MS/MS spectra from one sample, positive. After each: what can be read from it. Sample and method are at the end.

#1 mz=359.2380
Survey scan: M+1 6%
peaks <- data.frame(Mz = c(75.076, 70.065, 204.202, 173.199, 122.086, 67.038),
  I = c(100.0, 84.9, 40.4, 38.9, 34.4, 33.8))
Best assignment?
No annotation. Retention 990 s. Collision energy 53.

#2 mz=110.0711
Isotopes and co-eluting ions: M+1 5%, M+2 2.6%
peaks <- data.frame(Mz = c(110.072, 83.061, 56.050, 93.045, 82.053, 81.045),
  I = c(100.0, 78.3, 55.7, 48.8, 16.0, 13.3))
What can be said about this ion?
Composition C5H8N3+; not identified further. Possibly formed in the source. Retention 983 s. Collision energy 53.
Annotated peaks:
  56.050 = C3H6N+ (loss of C2H2N2)
  81.045 = C4H5N2+ (loss of CH3N)
  83.061 = C4H7N2+ (loss of HCN)
  93.045 = C5H5N2+ (loss of NH3)
  110.072 = C5H8N3+ precursor

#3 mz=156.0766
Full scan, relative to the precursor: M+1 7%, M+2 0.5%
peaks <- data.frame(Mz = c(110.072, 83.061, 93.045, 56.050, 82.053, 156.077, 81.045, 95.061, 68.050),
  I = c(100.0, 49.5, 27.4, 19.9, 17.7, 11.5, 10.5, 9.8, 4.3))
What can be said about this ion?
[M+H]+, C6H9N3O2, NC(Cc1c[nH]cn1)C(=O)O, histidine [level 2]. Class: Organic acids and derivatives / Carboxylic acids and derivatives. Retention 979 s. Collision energy 53.
Annotated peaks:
  56.050 = C3H6N+ (loss of C3H4N2O2)
  68.050 = C4H6N+ (loss of C2H4N2O2)
  81.045 = C4H5N2+ (piece *Cc1c[nH]cn1)
  83.061 = C4H7N2+ (piece *Cc1c[nH]cn1)
  93.045 = C5H5N2+ (loss of CH5NO2)
  95.061 = C5H7N2+ (loss of CH3NO2)
  110.072 = C5H8N3+ histidine immonium
  156.077 = C6H10N3O2+ precursor

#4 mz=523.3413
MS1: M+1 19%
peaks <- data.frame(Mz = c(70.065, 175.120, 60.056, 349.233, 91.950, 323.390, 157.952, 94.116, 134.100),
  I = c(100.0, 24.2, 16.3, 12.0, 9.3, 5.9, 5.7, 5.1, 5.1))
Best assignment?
Not annotated. Retention 989 s. Collision energy 53.

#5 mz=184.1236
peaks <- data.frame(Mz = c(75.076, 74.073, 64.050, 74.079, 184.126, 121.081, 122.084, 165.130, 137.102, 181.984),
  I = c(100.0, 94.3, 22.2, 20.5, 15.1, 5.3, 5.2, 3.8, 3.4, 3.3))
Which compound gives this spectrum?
Unassigned. Retention 990 s. Collision energy 53.

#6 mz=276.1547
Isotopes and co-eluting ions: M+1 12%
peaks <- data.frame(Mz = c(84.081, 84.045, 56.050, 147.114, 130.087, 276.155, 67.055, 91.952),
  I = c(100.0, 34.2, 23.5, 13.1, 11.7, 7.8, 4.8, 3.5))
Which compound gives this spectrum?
Likely formula C11H21N3O5 ([M+H]+, ion C11H22N3O5+). Likely class: Carboxylic acids and derivatives. Retention 953 s. Collision energy 53.
Annotated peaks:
  56.050 = C3H6N+
  67.055 = C5H7+
  84.045 = C4H6NO+ (loss of C7H16N2O4)
  84.081 = C5H10N+ (loss of C6H12N2O5)
  130.087 = C6H12NO2+ (loss of C5H10N2O3)
  147.114 = C6H15N2O2+ (loss of C5H7NO3)
  276.155 = C11H22N3O5+ precursor
Candidates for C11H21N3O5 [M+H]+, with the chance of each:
  gamma-Glutamyllysine, NCCCCC(NC(=O)CCC(N)C(=O)O)C(=O)O, p=0.22
  lysylglutamic acid, NCCCCC(N)C(=O)NC(CCC(=O)O)C(=O)O, p=0.10
  H-Glu-Lys-OH, NCCCCC(NC(=O)C(N)CCC(=O)O)C(=O)O, p=0.04
  NC(CCCCNC(=O)CCC(N)C(=O)O)C(=O)O, p=0.04
  other, p=0.60

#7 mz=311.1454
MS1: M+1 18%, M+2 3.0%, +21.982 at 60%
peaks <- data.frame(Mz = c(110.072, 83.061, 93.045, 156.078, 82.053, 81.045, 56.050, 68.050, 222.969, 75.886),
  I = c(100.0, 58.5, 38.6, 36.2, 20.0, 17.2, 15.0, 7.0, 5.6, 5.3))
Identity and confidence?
Composition C12H19N6O4+; not identified further. Likely class: Carboxylic acids and derivatives. Retention 967 s. Collision energy 53.
Annotated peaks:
  56.050 = C3H6N+
  68.050 = C4H6N+
  81.045 = C4H5N2+
  83.061 = C4H7N2+
  93.045 = C5H5N2+
  110.072 = C5H8N3+
  156.078 = C6H10N3O2+ (loss of C6H9N3O2)
Candidates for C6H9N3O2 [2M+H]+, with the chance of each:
  histidine, NC(Cc1c[nH]cn1)C(=O)O, p=0.30
  other, p=0.70

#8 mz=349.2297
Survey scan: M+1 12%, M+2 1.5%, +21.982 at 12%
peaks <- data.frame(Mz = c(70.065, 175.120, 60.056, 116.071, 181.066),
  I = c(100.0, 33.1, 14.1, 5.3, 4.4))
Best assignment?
Composition C12H29N8O4+; not identified further. Likely class: Carboxylic acids and derivatives. Retention 986 s. Collision energy 53.
Annotated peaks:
  70.065 = C4H8N+
  116.071 = C5H10NO2+
  175.120 = C6H15N4O2+ (loss of C6H14N4O2)
Candidates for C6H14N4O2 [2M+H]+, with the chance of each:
  Arginine, NC(N)=NCCCC(N)C(=O)O, p=0.30
  other, p=0.70

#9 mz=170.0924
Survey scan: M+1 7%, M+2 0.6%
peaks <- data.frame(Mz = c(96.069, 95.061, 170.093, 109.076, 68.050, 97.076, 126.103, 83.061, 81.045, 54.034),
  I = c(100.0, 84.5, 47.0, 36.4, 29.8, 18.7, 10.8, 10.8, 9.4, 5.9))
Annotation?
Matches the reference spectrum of 3-methylhistidine. Formula C7H11N3O2, ion [M+H]+, structure Cn1cncc1CC(N)C(=O)O. Alternative with the same formula: 1-Methyl-L-histidine (Cn1cnc(CC(N)C(=O)O)c1). Class: Carboxylic acids and derivatives. Retention 993 s. Collision energy 53.
Annotated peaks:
  54.034 = C3H4N+ (loss of C4H8N2O2)
  68.050 = C4H6N+ (loss of C3H6N2O2)
  81.045 = C4H5N2+ (loss of C3H7NO2)
  83.061 = C4H7N2+ (loss of C3H5NO2)
  95.061 = C5H7N2+ (loss of C2H5NO2)
  97.076 = C5H9N2+ (loss of C2H3NO2)
  109.076 = C6H9N2+ (loss of CH3NO2)
  126.103 = C6H12N3+ (loss of CO2)
  170.093 = C7H12N3O2+ precursor

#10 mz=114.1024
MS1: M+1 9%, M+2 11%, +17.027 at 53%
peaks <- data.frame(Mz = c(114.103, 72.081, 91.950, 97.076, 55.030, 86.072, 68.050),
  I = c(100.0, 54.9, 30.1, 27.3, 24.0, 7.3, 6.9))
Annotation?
Likely formula C5H11N3 ([M+H]+, ion C5H12N3+). Retention 990 s. Collision energy 53.
Annotated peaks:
  55.030 = C2H3N2+ (loss of C3H9N)
  68.050 = C4H6N+ (loss of CH6N2)
  72.081 = C4H10N+ (loss of CH2N2)
  86.072 = C3H8N3+ (loss of C2H4)
  97.076 = C5H9N2+ (loss of NH3)
  114.103 = C5H12N3+ precursor
Candidates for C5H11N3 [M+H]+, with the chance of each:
  pyrrolidine-1-carboximidamide, N=C(N)N1CCCC1, p=0.25
  other, p=0.75

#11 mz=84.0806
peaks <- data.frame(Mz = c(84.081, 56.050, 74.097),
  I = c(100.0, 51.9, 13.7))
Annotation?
Composition C5H10N+; not identified further. Possibly formed in the source. Retention 973 s. Collision energy 53.
Annotated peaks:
  56.050 = C3H6N+ (loss of C2H4)
  84.081 = C5H10N+ precursor

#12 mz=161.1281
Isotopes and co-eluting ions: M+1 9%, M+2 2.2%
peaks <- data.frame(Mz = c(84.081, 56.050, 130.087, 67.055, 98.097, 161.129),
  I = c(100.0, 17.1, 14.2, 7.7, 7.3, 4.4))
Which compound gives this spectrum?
Putatively N-Methyllysine (C7H16N2O2, [M+H]+): CNCCCCC(N)C(=O)O. Class: Organic acids and derivatives / Carboxylic acids and derivatives. Retention 976 s. Collision energy 53.
Annotated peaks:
  56.050 = C3H6N+ (loss of C4H11NO2)
  67.055 = C5H7+ (loss of C2H10N2O2)
  84.081 = C5H10N+ (loss of C2H7NO2)
  98.097 = C6H12N+ (loss of CH5NO2)
  130.087 = C6H12NO2+ (loss of CH5N)
  161.129 = C7H17N2O2+ precursor

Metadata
Organism or sample type: Rattus norvegicus
Instrument: Thermo Q Exactive Orbitrap
Material: serum
Time: 3 weeks treatment
Health: control (group housed)
Treatment: vehicle (saline)
This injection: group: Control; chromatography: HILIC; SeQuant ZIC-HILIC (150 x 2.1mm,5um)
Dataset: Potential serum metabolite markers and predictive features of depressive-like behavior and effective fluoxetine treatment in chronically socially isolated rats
